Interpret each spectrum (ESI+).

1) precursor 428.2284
165.091, 53 <C10H13O2+>;
273.149, 52;
301.144, 75 <C18H21O4+>;
315.159, 52 <C19H23O4+>;
319.154, 51 <C18H23O5+>;
333.170, 70 <C19H25O5+ (C2H9NO3 lost)>;
361.165, 95 <C20H25O6+ (CH9NO2 lost)>;
379.137, 59;
379.176, 100 <C20H27O7+ (CH7NO lost)>;
393.193, 58
Likely formula C21H30O8 ([M+NH4]+, ion C21H34NO8+). Retention 8.1 min.

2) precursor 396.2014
165.091, 53 <C10H13O2+>;
287.128, 56 <C17H19O4+>;
301.144, 92 <C18H21O4+ (C2H9NO3 lost)>;
319.154, 69 <C18H23O5+ (C2H7NO2 lost)>;
329.138, 72 <C19H21O5+ (CH9NO2 lost)>;
333.170, 70 <C19H25O5+ (CH5NO2 lost)>;
347.149, 100 <C19H23O6+ (CH7NO lost)>;
361.164, 85 <C20H25O6+ (H2O + NH3 lost)>;
361.202, 62;
379.175, 98 <C20H27O7+ (NH3 lost)>
Likely formula C20H26O7 ([M+NH4]+, ion C20H30NO7+). Retention 8.1 min.

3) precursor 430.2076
261.112, 54;
289.107, 56;
303.123, 74 <C17H19O5+>;
321.134, 70 <C17H21O6+>;
335.149, 57 <C18H23O6+ (C2H9NO3 lost)>;
349.128, 70 <C18H21O7+ (C2H11NO2 lost)>;
353.160, 47 <C18H25O7+ (C2H7NO2 lost)>;
363.143, 54 <C19H23O7+ (CH9NO2 lost)>;
363.181, 53;
381.154, 100 <C19H25O8+ (CH7NO lost)>
Likely formula C20H28O9 ([M+NH4]+, ion C20H32NO9+). Retention 8.1 min.

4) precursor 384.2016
229.123, 61;
257.118, 59 <C16H17O3+>;
275.128, 51 <C16H19O4+>;
289.144, 74 <C17H21O4+ (C2H9NO3 lost)>;
307.154, 65 <C17H23O5+ (C2H7NO2 lost)>;
317.139, 73 <C18H21O5+ (CH9NO2 lost)>;
335.149, 100 <C18H23O6+ (CH7NO lost)>;
349.164, 62 <C19H25O6+ (H2O + NH3 lost)>;
367.175, 58 <C19H27O7+ (NH3 lost)>;
384.204, 68 <C19H30NO7+ (precursor)>
Ion formula C19H30NO7+; adduct and structure open. Retention 8.1 min.

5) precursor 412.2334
117.055, 100 <C5H9O3+>;
173.117, 55 <C9H17O3+>;
257.117, 58;
303.123, 58;
317.138, 74 <C18H21O5+ (C3H13NO2 lost)>;
317.175, 57 <C19H25O4+ (C2H9NO3 lost)>;
335.149, 59 <C18H23O6+ (C3H11NO lost)>;
345.170, 68 <C20H25O5+ (CH9NO2 lost)>;
363.143, 94;
363.181, 70 <C20H27O6+ (CH7NO lost)>
Likely formula C21H30O7 ([M+NH4]+, ion C21H34NO7+). Retention 8.1 min.

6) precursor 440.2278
285.149, 47;
313.144, 63 <C19H21O4+>;
327.159, 44 <C20H23O4+>;
331.154, 44 <C19H23O5+>;
345.170, 81 <C20H25O5+ (C2H9NO3 lost)>;
359.149, 37 <C20H23O6+ (C2H11NO2 lost)>;
373.165, 74 <C21H25O6+ (CH9NO2 lost)>;
391.176, 100 <C21H27O7+ (CH7NO lost)>;
405.191, 69 <C22H29O7+ (H2O + NH3 lost)>;
423.208, 45
Likely formula C22H30O8 ([M+NH4]+, ion C22H34NO8+). Retention 8.1 min.

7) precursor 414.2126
227.108, 41 <C15H15O2+>;
245.118, 45;
259.133, 53;
287.128, 70 <C17H19O4+>;
305.138, 58 <C17H21O5+>;
319.154, 66 <C18H23O5+ (C2H9NO3 lost)>;
333.133, 49 <C18H21O6+ (C2H11NO2 lost)>;
347.149, 69 <C19H23O6+ (CH9NO2 lost)>;
365.160, 100 <C19H25O7+ (CH7NO lost)>;
379.174, 46 <C20H27O7+ (H2O + NH3 lost)>
Likely formula C20H28O8 ([M+NH4]+, ion C20H32NO8+). Retention 8.2 min.

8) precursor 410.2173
255.138, 55;
283.133, 57 <C18H19O3+>;
301.144, 53 <C18H21O4+>;
315.159, 82 <C19H23O4+ (C2H9NO3 lost)>;
333.170, 52 <C19H25O5+ (C2H7NO2 lost)>;
343.155, 73 <C20H23O5+ (CH9NO2 lost)>;
347.186, 51 <C20H27O5+ (CH5NO2 lost)>;
361.165, 100 <C20H25O6+ (CH7NO lost)>;
375.180, 96 <C21H27O6+ (H2O + NH3 lost)>;
393.191, 92 <C21H29O7+ (NH3 lost)>
Likely formula C21H28O7 ([M+NH4]+, ion C21H32NO7+). Retention 8.2 min.

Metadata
Source given for the study: Ocean Environmental Samples
Instrument: Q Exactive
Study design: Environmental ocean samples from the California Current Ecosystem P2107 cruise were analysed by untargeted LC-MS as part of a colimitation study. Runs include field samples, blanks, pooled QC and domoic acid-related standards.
Method: Q Exactive
Dataset: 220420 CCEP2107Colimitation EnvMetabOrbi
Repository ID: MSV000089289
